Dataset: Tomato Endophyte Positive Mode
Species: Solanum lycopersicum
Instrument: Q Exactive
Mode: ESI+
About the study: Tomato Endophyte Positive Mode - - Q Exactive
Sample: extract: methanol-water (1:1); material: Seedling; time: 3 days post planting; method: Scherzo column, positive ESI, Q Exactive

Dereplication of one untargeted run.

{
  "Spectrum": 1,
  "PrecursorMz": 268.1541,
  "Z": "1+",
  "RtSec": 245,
  "data": {"136.0619": 8, "177.0785": [12, "C10H11NO2+•"], "206.1178": [100, "C12H16NO2+ (loss of C2H6O2)"], "250.1438": [17, "C14H20NO3+ (loss of H2O)"], "268.1542": [23, "precursor"]}
}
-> Tentative composition C14H22NO4+.

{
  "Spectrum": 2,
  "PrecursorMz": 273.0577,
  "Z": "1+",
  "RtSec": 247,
  "data": {"70.0653": 1, "81.0329": 1, "111.0557": 1, "116.9661": 1, "139.0004": [4, "C4H4NaO4+ (loss of C5H10O4)"], "141.0155": 1, "141.0656": 1, "151.0362": 1, "153.0165": [4, "C5H6NaO4+ (loss of C4H8O4)"], "172.9524": 1, "186.1275": 1, "190.9633": 1, "199.0213": [1, "C6H8NaO6+ (loss of C3H6O2)"], "213.0370": [25, "C7H10NaO6+ (loss of C2H4O2)"], "218.8698": 1, "255.0477": [12, "C9H12NaO7+ (loss of H2O)"], "273.0577": [100, "precursor"]}
}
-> Likely formula C9H14O8 ([M+Na]+, ion C9H14NaO8+).
Possible structures for C9H14O8 [M+Na]+ (probability): 0.11 O=C1OC(C(O)CO)C(OCC(O)CO)=C1O; 0.89 something else

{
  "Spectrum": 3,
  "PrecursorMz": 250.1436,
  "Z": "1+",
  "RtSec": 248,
  "data": {"164.0707": 3, "177.0784": [15, "C10H11NO2+•"], "206.1177": [100, "C12H16NO2+ (loss of C2H4O)"], "250.1437": [27, "precursor"]}
}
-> Composition C14H20NO3+; not identified further. Possibly an in-source product of 1.

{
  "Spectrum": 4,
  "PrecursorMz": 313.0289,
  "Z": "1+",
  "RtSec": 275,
  "data": {"120.9661": 20, "161.0211": 4, "162.9770": [10, "C2H5NaO5P+ (loss of C5H10O5)"], "179.0312": 2, "180.0879": 14, "181.0912": 3, "197.0428": 5, "204.9872": 4, "215.0528": [11, "C7H12NaO6+ (loss of H3PO4)"], "223.0002": [5, "C6H8O7P+ (loss of CH7NaO3)"], "233.0633": [7, "C7H14NaO7+ (loss of HPO3)"], "240.9892": 4, "258.9977": 8, "277.0080": 22, "295.0184": [78, "C7H13NaO9P+ (loss of H2O)"], "313.0289": [100, "precursor"]}
}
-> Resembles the [M+Na]+ spectrum of Glucose 6-phosphate (O=P(O)(O)OCC1OC(O)C(O)C(O)C1O, m/z 283.0189); the precursor differs by +CH2O. So [M+Na]+ of C7H15O10P. The link is tentative.

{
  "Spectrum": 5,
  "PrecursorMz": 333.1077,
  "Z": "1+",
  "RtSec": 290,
  "data": {"156.0444": 3, "171.0630": 6, "184.0395": [16, "C11H6NO2+ (loss of C5H11NO4)"], "184.0759": 2, "185.0442": 3, "186.0554": [10, "C11H8NO2+ (loss of C5H9NO4)"], "212.0703": 3, "214.0500": [10, "C12H8NO3+ (loss of C4H9NO3)"], "230.0449": [100, "C12H8NO4+ (loss of C4H9NO2)"], "240.0653": [6, "C14H10NO3+ (loss of C2H7NO3)"], "256.0605": 3, "268.0609": 2, "286.0707": [14, "C15H12NO5+ (loss of CH5NO)"], "304.0809": [77, "C15H14NO6+ (loss of CH3N)"]}
}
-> Likely formula C16H16N2O6 ([M+H]+, ion C16H17N2O6+).
Possible structures for C16H16N2O6 [M+H]+ (probability): 0.13 Desidustat, O=C(O)CNC(=O)c1c(O)c2ccccc2n(OCC2CC2)c1=O; 0.04 O=C(O)CCC1(C(=O)O)NC(C(=O)O)Cc2c1[nH]c1ccccc21; 0.83 something else

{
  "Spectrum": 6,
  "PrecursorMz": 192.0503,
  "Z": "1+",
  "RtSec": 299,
  "data": {"84.0446": [7, "C4H6NO+ (loss of C2H4O5)"], "86.0237": [14, "C3H4NO2+ (loss of C3H6O4)"], "87.0078": [9, "C3H3O3+ (loss of C3H7NO3)"], "88.0393": [42, "C3H6NO2+ (loss of C3H4O4)"], "94.0652": 13, "100.0393": [8, "C4H6NO2+ (loss of C2H4O4)"], "104.0495": 8, "105.0700": 9, "106.0498": [27, "C3H8NO3+ (loss of C3H2O3)"], "110.0238": [6, "C5H4NO2+ (loss of CH6O4)"], "128.0343": [42, "C5H6NO3+ (loss of CH2O2 + H2O)"], "132.0292": [22, "C4H6NO4+ (loss of C2H4O2)"], "133.0650": 17, "146.0449": [100, "C5H8NO4+ (loss of CH2O2)"], "146.0600": 61, "150.0551": 17, "156.0295": [11, "C6H6NO4+ (loss of 2 H2O)"], "164.0706": 8, "166.9461": 8, "174.0398": [61, "C6H8NO5+ (loss of H2O)"], "174.0552": 29, "184.9565": 23}
}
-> Likely formula C6H9NO6 ([M+H]+, ion C6H10NO6+). Class: Carboxylic acids and derivatives.
Possible structures for C6H9NO6 [M+H]+ (probability): 0.14 2-amino-3-(2-carboxyacetyl)oxypropanoic acid, NC(COC(=O)CC(=O)O)C(=O)O; 0.07 O=C(O)CC(=O)NC(CO)C(=O)O (in silico); 0.79 something else

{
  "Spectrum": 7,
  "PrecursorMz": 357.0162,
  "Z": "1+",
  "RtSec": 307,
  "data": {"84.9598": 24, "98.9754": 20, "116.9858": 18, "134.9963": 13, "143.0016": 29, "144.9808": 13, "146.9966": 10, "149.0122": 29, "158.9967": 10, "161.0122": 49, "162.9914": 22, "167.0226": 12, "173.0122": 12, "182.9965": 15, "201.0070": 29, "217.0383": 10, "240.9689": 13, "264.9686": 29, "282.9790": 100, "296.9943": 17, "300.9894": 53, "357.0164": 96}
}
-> Not annotated.

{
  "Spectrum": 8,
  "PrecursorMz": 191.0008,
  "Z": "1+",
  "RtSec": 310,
  "data": {"81.0337": [15, "C5H5O+ (loss of CH2O4S)"], "82.0415": 4, "95.0126": 2, "98.9843": 6, "99.0440": [12, "C5H7O2+ (loss of CO3S)"], "104.1070": 10, "109.0285": [24, "C6H5O2+ (loss of H2O3S)"], "110.0363": [100, "C6H6O2+•"], "127.0389": 3, "173.0712": 5, "191.0008": [9, "precursor"]}
}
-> Composition C6H7O5S+; not identified further. Possibly formed in the source.

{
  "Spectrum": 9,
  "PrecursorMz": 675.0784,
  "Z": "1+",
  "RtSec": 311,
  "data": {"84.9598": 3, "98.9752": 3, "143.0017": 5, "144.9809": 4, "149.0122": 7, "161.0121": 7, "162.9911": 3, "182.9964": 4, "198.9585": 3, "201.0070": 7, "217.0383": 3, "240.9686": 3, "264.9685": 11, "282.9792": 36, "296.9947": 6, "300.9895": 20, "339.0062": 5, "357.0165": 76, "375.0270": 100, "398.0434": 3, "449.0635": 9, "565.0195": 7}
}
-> Unassigned.

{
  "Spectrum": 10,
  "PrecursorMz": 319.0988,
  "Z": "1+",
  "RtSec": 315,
  "data": {"73.0286": 3, "75.0443": [48, "C3H7O2+"], "81.0336": [16, "C5H5O+"], "85.0285": [13, "C4H5O2+"], "93.0547": [86, "C3H9O3+"], "97.0286": [7, "C5H5O2+"], "99.0440": [10, "C5H7O2+"], "109.0285": [36, "C6H5O2+"], "110.0362": [20, "C6H6O2+•"], "127.0390": [31, "C6H7O3+ (loss of C5H13NaO6)"], "157.0473": [30, "C5H10NaO4+ (loss of C6H10O5)"], "185.0421": [7, "C6H10NaO5+ (loss of C5H10O4)"], "191.0009": 35, "203.0527": [7, "C6H12NaO6+ (loss of C5H8O3)"], "209.0114": 7, "265.0382": 4, "273.0942": [14, "C10H18NaO7+ (loss of CH2O2)"], "277.1288": 2, "319.1000": [100, "precursor"]}
}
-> Likely formula C11H20O9 ([M+Na]+, ion C11H20NaO9+).

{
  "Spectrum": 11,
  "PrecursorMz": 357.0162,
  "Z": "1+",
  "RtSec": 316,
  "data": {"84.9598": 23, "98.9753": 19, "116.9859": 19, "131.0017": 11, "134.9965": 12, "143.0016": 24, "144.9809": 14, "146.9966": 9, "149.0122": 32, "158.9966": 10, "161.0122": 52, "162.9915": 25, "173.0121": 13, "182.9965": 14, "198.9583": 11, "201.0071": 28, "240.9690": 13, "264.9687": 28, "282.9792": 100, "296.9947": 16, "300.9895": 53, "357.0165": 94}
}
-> Unknown.

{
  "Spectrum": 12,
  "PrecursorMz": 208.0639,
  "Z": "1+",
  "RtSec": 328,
  "data": {"73.0286": 3, "75.0266": 3, "86.0602": [100, "C4H8NO+ (loss of C3H6O3S)"], "102.0372": [10, "C4H8NS+ (loss of C3H6O4)"], "103.0212": [50, "C4H7OS+ (loss of C3H7NO3)"], "118.0321": [13, "C4H8NOS+ (loss of C3H6O3)"], "120.0478": 4, "120.9954": [10, "C3H5O3S+ (loss of C4H9NO)"], "131.0340": 3, "149.0269": [47, "C5H9O3S+ (loss of C2H5NO)"], "149.0597": 7, "154.9191": 3, "162.0584": [15, "C6H12NO2S+ (loss of CH2O2)"], "166.0535": [4, "C5H12NO3S+ (loss of C2H2O)"], "172.9297": 6, "174.9853": 3, "184.9299": 7, "184.9697": 6, "188.9250": 3, "190.1073": 3, "202.9402": 25, "208.0630": [6, "precursor"]}
}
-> Likely formula C7H13NO4S ([M+H]+, ion C7H14NO4S+). Class: Carboxylic acids and derivatives.
Possible structures for C7H13NO4S [M+H]+ (probability): 0.17 CC(=O)NCCSCC(O)C(=O)O (in silico); 0.04 S-(2-Hydroxyethyl)-N-acetyl-cysteine, CC(=O)NC(CSCCO)C(=O)O; 0.79 something else
